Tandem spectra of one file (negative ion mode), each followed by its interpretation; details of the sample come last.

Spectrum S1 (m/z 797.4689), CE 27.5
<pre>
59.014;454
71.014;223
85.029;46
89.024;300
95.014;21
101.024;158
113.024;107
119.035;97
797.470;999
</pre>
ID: Ion C42H69O14-, likely [M-H]- of C42H70O14; structure open.
Fragment ions: 797.470 C42H69O14- precursor | 119.035 C4H7O4- | 113.024 C5H5O3- | 101.024 C4H5O3- | 95.014 C5H3O2- | 89.024 C3H5O3- | 85.029 C4H5O2- | 71.014 C3H3O2- | 59.014 C2H3O2-

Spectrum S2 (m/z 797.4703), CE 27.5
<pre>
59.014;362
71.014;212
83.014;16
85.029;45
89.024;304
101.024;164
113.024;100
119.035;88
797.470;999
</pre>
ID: Ion C42H69O14-, likely [M-H]- of C42H70O14; structure open.
Fragment ions: 797.470 C42H69O14- precursor | 119.035 C4H7O4- | 113.024 C5H5O3- | 101.024 C4H5O3- | 89.024 C3H5O3- | 85.029 C4H5O2- | 83.014 C4H3O2- | 71.014 C3H3O2- | 59.014 C2H3O2-

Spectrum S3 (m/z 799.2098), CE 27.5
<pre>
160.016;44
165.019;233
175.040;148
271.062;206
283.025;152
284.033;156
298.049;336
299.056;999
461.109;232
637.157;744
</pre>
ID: Ion C38H39O19-, likely [M-H]- of C38H40O19; structure open.
Fragment ions: 637.157 C32H29O14- | 461.109 C22H21O11- | 299.056 C16H11O6- | 298.049 C16H10O6-• | 284.033 C15H8O6-• | 271.062 C15H11O5- | 175.040 C10H7O3- | 165.019 C8H5O4-

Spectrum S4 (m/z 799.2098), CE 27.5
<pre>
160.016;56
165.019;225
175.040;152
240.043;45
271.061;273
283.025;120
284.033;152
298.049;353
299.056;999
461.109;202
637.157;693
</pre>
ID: Ion C38H39O19-, likely [M-H]- of C38H40O19; structure open.
Fragment ions: 637.157 C32H29O14- | 461.109 C22H21O11- | 299.056 C16H11O6- | 298.049 C16H10O6-• | 284.033 C15H8O6-• | 271.061 C15H11O5- | 175.040 C10H7O3- | 165.019 C8H5O4-

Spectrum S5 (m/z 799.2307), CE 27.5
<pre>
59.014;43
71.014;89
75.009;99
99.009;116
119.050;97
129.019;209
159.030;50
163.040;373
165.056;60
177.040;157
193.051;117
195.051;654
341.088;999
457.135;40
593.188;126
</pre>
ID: The ion is C35H43O21-.
Fragment ions: 593.188 C28H33O14- | 457.135 C20H25O12- | 341.088 C15H17O9- | 195.051 C6H11O7- | 193.051 C10H9O4- | 177.040 C6H9O6- | 165.056 C9H9O3- | 163.040 C9H7O3- | 159.030 C6H7O5- | 129.019 C5H5O4- | 119.050 C8H7O- | 99.009 C4H3O3- | 75.009 C2H3O3- | 71.014 C3H3O2- | 59.014 C2H3O2-

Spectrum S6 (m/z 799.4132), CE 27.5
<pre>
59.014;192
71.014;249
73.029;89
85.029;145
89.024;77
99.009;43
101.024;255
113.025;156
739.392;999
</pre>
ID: Ion C40H63O16-, likely [M+CH3COO]- of C38H60O14; structure open.
Fragment ions: 739.392 C38H59O14- (C2H4O2 lost) | 113.025 C5H5O3- | 101.024 C4H5O3- | 99.009 C4H3O3- | 89.024 C3H5O3- | 85.029 C4H5O2- | 73.029 C3H5O2- | 71.014 C3H3O2- | 59.014 C2H3O2-

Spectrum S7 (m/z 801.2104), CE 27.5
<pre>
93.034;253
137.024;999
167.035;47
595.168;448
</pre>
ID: The ion is C34H41O22-.
Fragment ions: 595.168 C27H31O15- | 167.035 C8H7O4- | 137.024 C7H5O3- | 93.034 C6H5O-

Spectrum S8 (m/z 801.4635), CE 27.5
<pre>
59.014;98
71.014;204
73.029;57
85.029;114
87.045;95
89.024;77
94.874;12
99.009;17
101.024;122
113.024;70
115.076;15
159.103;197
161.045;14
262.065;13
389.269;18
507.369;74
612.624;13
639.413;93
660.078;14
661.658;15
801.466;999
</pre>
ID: Ion C41H69O15-, likely [M-H]- of C41H70O15; structure open.
Fragment ions: 801.466 C41H69O15- precursor | 639.413 C35H59O10- | 507.369 C30H51O6- | 159.103 C8H15O3- | 115.076 C6H11O2- | 113.024 C5H5O3- | 101.024 C4H5O3- | 99.009 C4H3O3- | 89.024 C3H5O3- | 87.045 C4H7O2- | 85.029 C4H5O2- | 73.029 C3H5O2- | 71.014 C3H3O2- | 59.014 C2H3O2-
Possible structures for C41H70O15 [M-H]- (probability): CC(C)(O)C(O)CCC(C)(O)C1C(O)CC2(C)C3CC(O)C4C(C)(C)C(OC5OCC(O)C(O)C5OC5OC(CO)C(O)C(O)C5O)CCC45CC35CCC12C (in silico) (0.07) | CC(C)(O)C(O)CCC(C)(O)C1C(O)CC2(C)C3CC(O)C4C(C)(C)C(OC5OC(CO)C(O)C(O)C5OC5OCC(O)C(O)C5O)CCC45CC35CCC12C (0.04) | not listed (0.89)

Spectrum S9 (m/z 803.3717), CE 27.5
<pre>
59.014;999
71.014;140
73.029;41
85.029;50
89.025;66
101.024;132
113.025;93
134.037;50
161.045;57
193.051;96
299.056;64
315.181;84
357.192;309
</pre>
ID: The ion is C38H59O18-.
Fragment ions: 357.192 C18H29O7- | 315.181 C16H27O6- | 299.056 C16H11O6- | 193.051 C10H9O4- | 161.045 C6H9O5- | 113.025 C5H5O3- | 101.024 C4H5O3- | 89.025 C3H5O3- | 85.029 C4H5O2- | 73.029 C3H5O2- | 71.014 C3H3O2- | 59.014 C2H3O2-

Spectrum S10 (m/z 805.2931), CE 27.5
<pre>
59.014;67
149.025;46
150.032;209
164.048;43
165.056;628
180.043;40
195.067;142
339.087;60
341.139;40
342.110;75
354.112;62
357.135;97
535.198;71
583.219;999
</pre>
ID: Ion C39H49O18-, likely [M+CH3COO]- of C37H46O16; structure open.
Fragment ions: 583.219 C31H35O11- | 535.198 C30H31O9- | 357.135 C20H21O6- | 341.139 C20H21O5- | 339.087 C19H15O6- | 195.067 C10H11O4- | 165.056 C9H9O3- | 150.032 C8H6O3-• | 149.025 C8H5O3- | 59.014 C2H3O2-

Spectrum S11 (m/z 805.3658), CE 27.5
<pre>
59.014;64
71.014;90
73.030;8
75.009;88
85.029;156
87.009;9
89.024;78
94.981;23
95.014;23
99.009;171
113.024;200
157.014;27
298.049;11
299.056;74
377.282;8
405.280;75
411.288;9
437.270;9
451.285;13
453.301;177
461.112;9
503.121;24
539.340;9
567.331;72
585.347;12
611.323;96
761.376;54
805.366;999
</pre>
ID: Ion C41H57O16-, likely [M-H]- of C41H58O16; structure open.
Fragment ions: 805.366 C41H57O16- precursor | 761.376 C40H57O14- (CO2 lost) | 611.323 C35H47O9- | 539.340 C33H47O6- | 503.121 C24H23O12- | 453.301 C29H41O4- | 451.285 C29H39O4- | 437.270 C28H37O4- | 405.280 C28H37O2- | 299.056 C16H11O6- | 157.014 C6H5O5- | 113.024 C5H5O3- | 99.009 C4H3O3- | 95.014 C5H3O2- | 89.024 C3H5O3- | 87.009 C3H3O3- | 85.029 C4H5O2- | 75.009 C2H3O3- | 73.030 C3H5O2- | 71.014 C3H3O2- | 59.014 C2H3O2-

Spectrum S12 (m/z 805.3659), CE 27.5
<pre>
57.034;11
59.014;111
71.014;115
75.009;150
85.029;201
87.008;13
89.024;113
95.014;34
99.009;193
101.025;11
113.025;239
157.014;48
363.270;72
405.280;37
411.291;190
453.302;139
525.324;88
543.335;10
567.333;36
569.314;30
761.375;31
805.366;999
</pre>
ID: Ion C41H57O16-, likely [M-H]- of C41H58O16; structure open.
Fragment ions: 805.366 C41H57O16- precursor | 761.375 C40H57O14- (CO2 lost) | 569.314 C33H45O8- | 567.333 C34H47O7- | 543.335 C32H47O7- | 525.324 C32H45O6- | 453.302 C29H41O4- | 411.291 C27H39O3- | 405.280 C28H37O2- | 363.270 C26H35O- | 157.014 C6H5O5- | 113.025 C5H5O3- | 101.025 C4H5O3- | 99.009 C4H3O3- | 95.014 C5H3O2- | 89.024 C3H5O3- | 87.008 C3H3O3- | 85.029 C4H5O2- | 75.009 C2H3O3- | 71.014 C3H3O2- | 59.014 C2H3O2- | 57.034 C3H5O-

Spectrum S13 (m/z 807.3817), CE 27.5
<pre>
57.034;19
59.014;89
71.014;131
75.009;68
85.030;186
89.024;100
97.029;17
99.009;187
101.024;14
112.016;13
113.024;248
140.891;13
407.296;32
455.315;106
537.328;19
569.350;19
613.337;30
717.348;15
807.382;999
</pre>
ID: Ion C41H59O16-, likely [M-H]- of C41H60O16; structure open.
Fragment ions: 807.382 C41H59O16- precursor | 717.348 C38H53O13- (C3H6O3 lost) | 569.350 C34H49O7- | 537.328 C26H49O11- | 407.296 C28H39O2- | 113.024 C5H5O3- | 101.024 C4H5O3- | 99.009 C4H3O3- | 97.029 C5H5O2- | 89.024 C3H5O3- | 85.030 C4H5O2- | 75.009 C2H3O3- | 71.014 C3H3O2- | 59.014 C2H3O2- | 57.034 C3H5O-

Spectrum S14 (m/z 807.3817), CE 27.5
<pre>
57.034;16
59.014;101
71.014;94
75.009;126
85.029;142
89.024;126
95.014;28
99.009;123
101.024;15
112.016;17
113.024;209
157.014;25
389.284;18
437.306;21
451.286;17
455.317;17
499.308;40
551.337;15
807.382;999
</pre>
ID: Ion C41H59O16-, likely [M-H]- of C41H60O16; structure open.
Fragment ions: 807.382 C41H59O16- precursor | 551.337 C34H47O6- | 499.308 C30H43O6- | 455.317 C29H43O4- | 451.286 C29H39O4- | 437.306 C29H41O3- | 157.014 C6H5O5- | 113.024 C5H5O3- | 101.024 C4H5O3- | 99.009 C4H3O3- | 95.014 C5H3O2- | 89.024 C3H5O3- | 85.029 C4H5O2- | 75.009 C2H3O3- | 71.014 C3H3O2- | 59.014 C2H3O2- | 57.034 C3H5O-

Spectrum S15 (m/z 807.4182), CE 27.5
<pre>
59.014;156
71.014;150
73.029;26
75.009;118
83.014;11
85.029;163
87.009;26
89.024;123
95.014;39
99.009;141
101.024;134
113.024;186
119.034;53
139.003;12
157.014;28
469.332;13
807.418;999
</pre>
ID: Ion C42H63O15-, likely [M-H]- of C42H64O15; structure open.
Fragment ions: 807.418 C42H63O15- precursor | 469.332 C30H45O4- | 157.014 C6H5O5- | 119.034 C4H7O4- | 113.024 C5H5O3- | 101.024 C4H5O3- | 99.009 C4H3O3- | 95.014 C5H3O2- | 89.024 C3H5O3- | 87.009 C3H3O3- | 85.029 C4H5O2- | 83.014 C4H3O2- | 75.009 C2H3O3- | 73.029 C3H5O2- | 71.014 C3H3O2- | 59.014 C2H3O2-

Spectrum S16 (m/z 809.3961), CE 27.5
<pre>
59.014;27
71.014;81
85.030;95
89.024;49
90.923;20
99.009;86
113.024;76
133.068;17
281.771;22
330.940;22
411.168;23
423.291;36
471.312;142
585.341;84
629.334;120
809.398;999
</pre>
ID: Ion C41H61O16-, likely [M-H]- of C41H62O16; structure open.
Fragment ions: 809.398 C41H61O16- precursor | 629.334 C35H49O10- | 471.312 C29H43O5- | 423.291 C28H39O3- | 113.024 C5H5O3- | 99.009 C4H3O3- | 89.024 C3H5O3- | 85.030 C4H5O2- | 71.014 C3H3O2- | 59.014 C2H3O2-

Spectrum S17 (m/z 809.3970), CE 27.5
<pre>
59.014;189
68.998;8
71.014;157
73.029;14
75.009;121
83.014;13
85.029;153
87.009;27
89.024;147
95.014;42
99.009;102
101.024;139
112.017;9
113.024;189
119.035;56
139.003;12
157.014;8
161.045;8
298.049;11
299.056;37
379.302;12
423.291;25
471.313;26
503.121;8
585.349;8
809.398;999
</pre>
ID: Ion C41H61O16-, likely [M-H]- of C41H62O16; structure open.
Fragment ions: 809.398 C41H61O16- precursor | 585.349 C27H53O13- | 471.313 C29H43O5- | 423.291 C28H39O3- | 379.302 C27H39O- | 299.056 C16H11O6- | 161.045 C6H9O5- | 157.014 C6H5O5- | 119.035 C4H7O4- | 113.024 C5H5O3- | 101.024 C4H5O3- | 99.009 C4H3O3- | 95.014 C5H3O2- | 89.024 C3H5O3- | 87.009 C3H3O3- | 85.029 C4H5O2- | 83.014 C4H3O2- | 75.009 C2H3O3- | 73.029 C3H5O2- | 71.014 C3H3O2- | 68.998 C3HO2- | 59.014 C2H3O2-

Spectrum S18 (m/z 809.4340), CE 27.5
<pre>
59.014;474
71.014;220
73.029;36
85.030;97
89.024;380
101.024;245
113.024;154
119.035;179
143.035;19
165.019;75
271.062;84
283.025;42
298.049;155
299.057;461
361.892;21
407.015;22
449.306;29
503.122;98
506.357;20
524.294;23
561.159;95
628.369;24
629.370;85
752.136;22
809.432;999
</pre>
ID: Ion C42H65O15-, likely [M-H]- of C42H66O15; structure open.
Fragment ions: 809.432 C42H65O15- precursor | 629.370 C36H53O9- | 449.306 C30H41O3- | 299.057 C16H11O6- | 298.049 C16H10O6-• | 271.062 C15H11O5- | 165.019 C8H5O4- | 143.035 C6H7O4- | 119.035 C4H7O4- | 113.024 C5H5O3- | 101.024 C4H5O3- | 89.024 C3H5O3- | 85.030 C4H5O2- | 73.029 C3H5O2- | 71.014 C3H3O2- | 59.014 C2H3O2-

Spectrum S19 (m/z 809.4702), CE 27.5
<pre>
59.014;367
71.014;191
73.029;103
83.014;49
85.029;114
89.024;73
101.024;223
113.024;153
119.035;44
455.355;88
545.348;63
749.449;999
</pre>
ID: The ion is C43H69O14-.
Fragment ions: 749.449 C41H65O12- (C2H4O2 lost) | 545.348 C32H49O7- | 455.355 C30H47O3- | 119.035 C4H7O4- | 113.024 C5H5O3- | 101.024 C4H5O3- | 89.024 C3H5O3- | 85.029 C4H5O2- | 83.014 C4H3O2- | 73.029 C3H5O2- | 71.014 C3H3O2- | 59.014 C2H3O2-

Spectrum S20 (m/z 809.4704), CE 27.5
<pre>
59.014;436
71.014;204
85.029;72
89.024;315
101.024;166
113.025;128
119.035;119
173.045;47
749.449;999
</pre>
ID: The ion is C43H69O14-.
Fragment ions: 749.449 C41H65O12- (C2H4O2 lost) | 173.045 C7H9O5- | 119.035 C4H7O4- | 113.025 C5H5O3- | 101.024 C4H5O3- | 89.024 C3H5O3- | 85.029 C4H5O2- | 71.014 C3H3O2- | 59.014 C2H3O2-

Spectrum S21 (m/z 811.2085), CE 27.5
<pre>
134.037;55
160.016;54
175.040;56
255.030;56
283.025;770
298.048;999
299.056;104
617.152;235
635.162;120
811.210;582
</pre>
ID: Ion C39H39O19-, likely [M-H]- of C39H40O19; structure open.
Fragment ions: 811.210 C39H39O19- precursor | 635.162 C29H31O16- | 617.152 C29H29O15- | 299.056 C16H11O6- | 298.048 C16H10O6-• | 175.040 C10H7O3-

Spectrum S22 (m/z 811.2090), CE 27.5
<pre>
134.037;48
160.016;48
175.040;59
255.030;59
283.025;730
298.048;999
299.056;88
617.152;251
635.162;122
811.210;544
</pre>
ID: Ion C39H39O19-, likely [M-H]- of C39H40O19; structure open.
Fragment ions: 811.210 C39H39O19- precursor | 635.162 C29H31O16- | 617.152 C29H29O15- | 299.056 C16H11O6- | 298.048 C16H10O6-• | 175.040 C10H7O3-

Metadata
Species named by the depositors: Astragalus membranaceus
MS platform: Q Exactive
Data set: Reference metabolome of Astragalus membranaceus, several tissues, redundant spectra removed
